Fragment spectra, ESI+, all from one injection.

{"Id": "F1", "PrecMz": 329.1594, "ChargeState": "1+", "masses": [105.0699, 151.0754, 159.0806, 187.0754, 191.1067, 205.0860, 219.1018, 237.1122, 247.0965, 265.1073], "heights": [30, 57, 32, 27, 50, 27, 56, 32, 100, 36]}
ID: Likely formula C16H24O7 ([M+H]+, ion C16H25O7+). Retention time: 7.4 min.
Peak assignments: 105.0699: C8H9+; 151.0754: C9H11O2+; 159.0806: C11H11O+; 191.1067: C12H15O2+; 219.1018: C13H15O3+; 237.1122: C13H17O4+ (C3H8O3 lost); 247.0965: C14H15O4+ (C2H10O3 lost); 265.1073: C14H17O5+ (C2H8O2 lost)

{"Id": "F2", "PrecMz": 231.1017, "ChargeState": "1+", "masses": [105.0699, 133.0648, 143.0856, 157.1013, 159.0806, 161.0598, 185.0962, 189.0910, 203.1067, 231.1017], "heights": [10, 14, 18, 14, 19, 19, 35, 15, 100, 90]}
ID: Level 3: related to the [M+H-H2O]+ ion of Psilostachyin B, C=C1C(=O)OC2C1CCC(C)=C1CCC(=O)OC12C, with -CH2 (-14.0157 Da). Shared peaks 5, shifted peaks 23. Ion formula C14H15O3+. Treat the relationship as a lead only. Retention time: 7.4 min.
Peak assignments: 105.0699: C8H9+; 133.0648: C9H9O+ (C5H6O2 lost); 143.0856: C11H11+ (C3H4O3 lost); 157.1013: C12H13+ (C2H2O3 lost); 159.0806: C11H11O+ (C3H4O2 lost); 161.0598: C10H9O2+ (C4H6O lost); 185.0962: C13H13O+ (CH2O2 lost); 189.0910: C12H13O2+ (C2H2O lost); 203.1067: C13H15O2+ (CO lost); 231.1017: C14H15O3+ (precursor)

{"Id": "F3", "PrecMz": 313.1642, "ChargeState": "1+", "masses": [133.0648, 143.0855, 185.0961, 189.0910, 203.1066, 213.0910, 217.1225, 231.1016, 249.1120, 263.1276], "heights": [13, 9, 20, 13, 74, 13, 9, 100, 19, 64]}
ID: Likely formula C16H24O6 ([M+H]+, ion C16H25O6+). Retention time: 7.4 min.
Peak assignments: 133.0648: C9H9O+; 143.0855: C11H11+; 185.0961: C13H13O+; 203.1066: C13H15O2+; 213.0910: C14H13O2+; 217.1225: C14H17O2+ (C2H8O4 lost); 231.1016: C14H15O3+ (C2H10O3 lost); 249.1120: C14H17O4+ (C2H8O2 lost); 263.1276: C15H19O4+ (CH6O2 lost)

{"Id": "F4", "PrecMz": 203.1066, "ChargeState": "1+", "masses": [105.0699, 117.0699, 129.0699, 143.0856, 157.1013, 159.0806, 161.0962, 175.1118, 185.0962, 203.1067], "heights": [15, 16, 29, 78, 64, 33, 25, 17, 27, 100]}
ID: Ion formula C13H15O2+; adduct and structure open. Retention time: 7.4 min.
Peak assignments: 105.0699: C8H9+ (C5H6O2 lost); 117.0699: C9H9+ (C4H6O2 lost); 129.0699: C10H9+ (C3H6O2 lost); 143.0856: C11H11+ (C2H4O2 lost); 157.1013: C12H13+ (CH2O2 lost); 159.0806: C11H11O+ (C2H4O lost); 161.0962: C11H13O+ (C2H2O lost); 175.1118: C12H15O+ (CO lost); 185.0962: C13H13O+ (H2O lost); 203.1067: C13H15O2+ (precursor)

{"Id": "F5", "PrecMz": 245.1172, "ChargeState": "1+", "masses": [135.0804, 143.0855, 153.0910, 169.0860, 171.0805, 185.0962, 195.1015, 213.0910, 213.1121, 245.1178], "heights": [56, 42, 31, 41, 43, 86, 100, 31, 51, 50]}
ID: Ion formula C15H17O3+; adduct and structure open. Retention time: 7.4 min.
Peak assignments: 135.0804: C9H11O+; 143.0855: C11H11+; 153.0910: C9H13O2+ (C6H4O lost); 169.0860: C9H13O3+ (C6H4 lost); 171.0805: C12H11O+ (C3H6O2 lost); 185.0962: C13H13O+ (C2H4O2 lost); 195.1015: C11H15O3+ (C4H2 lost); 213.0910: C14H13O2+ (CH4O lost); 245.1178: C15H17O3+ (precursor)

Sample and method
Source given for the study: environmental samples
Acquired on: Q Exactive
Material: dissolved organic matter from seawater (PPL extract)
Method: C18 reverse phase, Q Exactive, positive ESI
Extract: solid phase extraction (PPL), methanol
Dataset: Lab ETNP 2017 and 2018
